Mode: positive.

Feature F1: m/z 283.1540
149.0962; 46 <C10H13O+ loss of C5H10O4> / 163.0754; 47 <C10H11O2+ loss of C5H12O3> / 177.0911; 48 <C11H13O2+ loss of C4H10O3> / 191.1067; 70 <C12H15O2+ loss of C3H8O3> / 205.1224; 70 <C13H17O2+ loss of C2H6O3> / 223.0966; 44 <C12H15O4+ loss of C3H8O> / 223.1330; 57 <C13H19O3+ loss of C2H4O2> / 233.1174; 47 <C14H17O3+ loss of CH6O2> / 251.1281; 100 <C14H19O4+ loss of CH4O> / 283.1536; 48 <C15H23O5+ precursor>
Ion formula C15H23O5+; adduct and structure open. RT 975 s.

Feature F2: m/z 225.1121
109.0649; 39 <C7H9O+ loss of C5H8O3> / 119.0856; 30 <C9H11+ loss of C3H6O4> / 121.1013; 47 <C9H13+ loss of C3H4O4> / 137.0962; 42 <C9H13O+ loss of C3H4O3> / 147.1169; 34 <C11H15+ loss of CH2O4> / 165.0911; 100 <C10H13O2+ loss of C2H4O2> / 165.1274; 33 / 193.0861; 63 <C11H13O3+ loss of CH4O> / 193.1224; 69 / 207.1380; 33
Ion formula C12H17O4+; adduct and structure open. RT 976 s.

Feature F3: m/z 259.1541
107.0855; 17 <C8H11+ loss of C5H12O5> / 111.0441; 69 <C6H7O2+ loss of C7H16O3> / 121.1013; 43 <C9H13+ loss of C4H10O5> / 129.0910; 27 <C7H13O2+ loss of C6H10O3> / 149.0962; 97 <C10H13O+ loss of C3H10O4> / 167.1068; 18 <C10H15O2+ loss of C3H8O3> / 177.0911; 26 <C11H13O2+ loss of C2H10O3> / 181.1224; 77 <C11H17O2+ loss of C2H6O3> / 195.1018; 100 <C11H15O3+ loss of C2H8O2> / 227.1280; 57 <C12H19O4+ loss of CH4O>
C13H23O5+; most likely C13H22O5 as [M+H]+. No structure assigned. Likely class: Fatty Acyls. RT 976 s.
Candidates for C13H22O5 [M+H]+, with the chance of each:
  dimethyl 6-oxoundecanedioate, COC(=O)CCCCC(=O)CCCCC(=O)OC 0.13
  other 0.87

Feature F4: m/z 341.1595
189.0911; 23 <C12H13O2+ loss of C5H12O5> / 203.1068; 25 <C13H15O2+ loss of C4H10O5> / 207.1017; 23 <C12H15O3+ loss of C5H10O4> / 231.1018; 27 <C14H15O3+ loss of C3H10O4> / 249.1124; 33 <C14H17O4+ loss of C3H8O3> / 263.1282; 27 <C15H19O4+ loss of C2H6O3> / 267.1229; 100 <C14H19O5+ loss of C3H6O2> / 277.1076; 23 <C15H17O5+ loss of C2H8O2> / 291.1591; 39 / 309.1327; 28 <C16H21O6+ loss of CH4O>
C17H25O7+; most likely C17H24O7 as [M+H]+. No structure assigned. RT 977 s.

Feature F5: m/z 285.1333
79.0543; 31 <C6H7+> / 81.0700; 34 <C6H9+> / 97.0649; 21 <C6H9O+ loss of C8H12O5> / 125.0598; 100 <C7H9O2+ loss of C7H12O4> / 193.0861; 34 <C11H13O3+ loss of C3H8O3> / 207.1382; 48 <C13H19O2+ loss of CH2O4> / 217.1224; 26 / 235.1330; 42 / 253.1436; 39 / 270.9829; 23
Ion formula C14H21O6+; adduct and structure open. RT 977 s.

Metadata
Listed for the study as a whole: Synechococcus, environmental samples
Acquired on: Q Exactive HF
Preparation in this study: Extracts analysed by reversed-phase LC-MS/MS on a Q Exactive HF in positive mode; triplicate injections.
Method: positive mode LC-MS/MS, Q Exactive HF
Project: DOM Interlab-LCMS 2021 - Lab24
Repository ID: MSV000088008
